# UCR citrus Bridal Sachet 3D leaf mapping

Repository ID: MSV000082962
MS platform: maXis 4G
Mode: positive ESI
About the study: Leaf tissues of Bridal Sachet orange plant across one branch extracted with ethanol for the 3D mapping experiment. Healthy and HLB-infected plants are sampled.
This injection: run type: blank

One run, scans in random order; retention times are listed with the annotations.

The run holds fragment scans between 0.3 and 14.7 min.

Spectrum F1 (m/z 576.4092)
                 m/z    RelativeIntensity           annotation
              89.059                  155            C4H9O2+
             121.064                   91
             122.070                   15
             133.087                   98
             134.090                   20
             147.082                   22
             165.088                   49
             177.110                   67
             209.116                   23          C12H17O3+
             233.192                  161
             234.195                   23
             265.165                   19          C12H25O6+
             277.216                  133          C18H29O2+
             447.260                   59          C22H39O9+
             559.381                  293 C30H55O9+ loss of NH3
             560.388                  108
             561.397                   19
             576.410                  999 C30H58NO9+ precursor
Assignment: The ion is C30H58NO9+. RT = 11.59 min

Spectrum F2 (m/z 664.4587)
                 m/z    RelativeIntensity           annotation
              89.057                   39
             121.063                   10
             131.068                   16
             133.085                   86           C6H13O3+
             165.091                   13
             177.112                   15
             215.088                   11
             221.148                   10
             233.187                   55
             255.159                   12          C14H23O4+
             259.207                   12           C18H27O+
             277.218                   74          C18H29O2+
             278.217                   18
             321.241                   14          C20H33O3+
             353.218                   11
             647.432                  121 C34H63O11+ loss of NH3
             648.433                   47
             664.460                  999 C34H66NO11+ precursor
Assignment: The ion is C34H66NO11+. RT = 8.37 min

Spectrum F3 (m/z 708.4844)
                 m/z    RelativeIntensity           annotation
              89.060                  210            C4H9O2+
             107.069                   47           C4H11O3+
             121.064                   31
             133.086                  133           C6H13O3+
             147.077                   69
             163.105                   30
             165.092                   60
             177.112                   64
             209.112                   32
             233.188                  217
             277.214                  181          C18H29O2+
             278.216                   61
             279.220                   30
             303.138                   35          C21H19O2+
             479.243                   32         C22H39O11+
             691.461                  180 C36H67O12+ loss of NH3
             692.465                   82
             708.485                  999 C36H70NO12+ precursor
Assignment: Likely formula C36H66O12 ([M+NH4]+, ion C36H70NO12+). RT = 11.81 min.
Structure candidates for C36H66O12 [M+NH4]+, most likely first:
  0.51 Octoxynol-11, CC(C)(C)CC(C)(C)c1ccc(OCCOCCOCCOCCOCCOCCOCCOCCOCCOCCOCCO)cc1
  0.11 CCCCCCCCc1ccc(OCCOCCOCCOCCOCCOCCOCCOCCOCCOCCOCCO)cc1
  0.38 other

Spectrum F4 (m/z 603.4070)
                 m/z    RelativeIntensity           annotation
              89.058                  404            C4H9O2+
             121.063                  212
             133.085                  333           C6H13O3+
             149.098                  227
             177.111                  202
             182.908                  151
             191.105                  126          C12H15O2+
             207.135                  126
             233.189                  298
             295.851                  121
             309.181                  136          C21H25O2+
             321.239                  141          C20H33O3+
             428.495                  136
             454.802                  141
             491.286                  217         C24H43O10+
             517.801                  156
             578.027                  121
             603.411                  999 C32H59O10+ precursor
Assignment: The ion is C32H59O10+. Another ion of the same compound would help confirm this. RT = 9.69 min

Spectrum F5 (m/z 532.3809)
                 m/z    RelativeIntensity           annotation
              89.058                   36
             121.063                   29
             133.085                   63
             147.078                   20
             165.090                   41
             177.112                   67
             178.117                   12
             233.188                   61
             271.151                   16          C14H23O5+
             277.213                   96          C18H29O2+
             278.217                   11
             315.181                   22          C16H27O6+
             321.246                   29
             403.231                   54          C20H35O8+
             404.234                   11
             515.355                  394 C28H51O8+ loss of NH3
             516.356                   57
             532.381                  999 C28H54NO8+ precursor
Assignment: Likely formula C28H50O8 ([M+NH4]+, ion C28H54NO8+). RT = 10.18 min.
Structure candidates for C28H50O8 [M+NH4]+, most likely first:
  0.08 CC(C)(C)CC(C)(C)c1ccc(OCCOCCOCCOCCOCCOCCOCCO)cc1
  0.08 CCCCCCCCc1ccc(OCCOCCOCCOCCOCCOCCOCCO)cc1
  0.04 CCCCCCCCc1ccccc1OCCOCCOCCOCCOCCOCCOCCO
  0.80 other
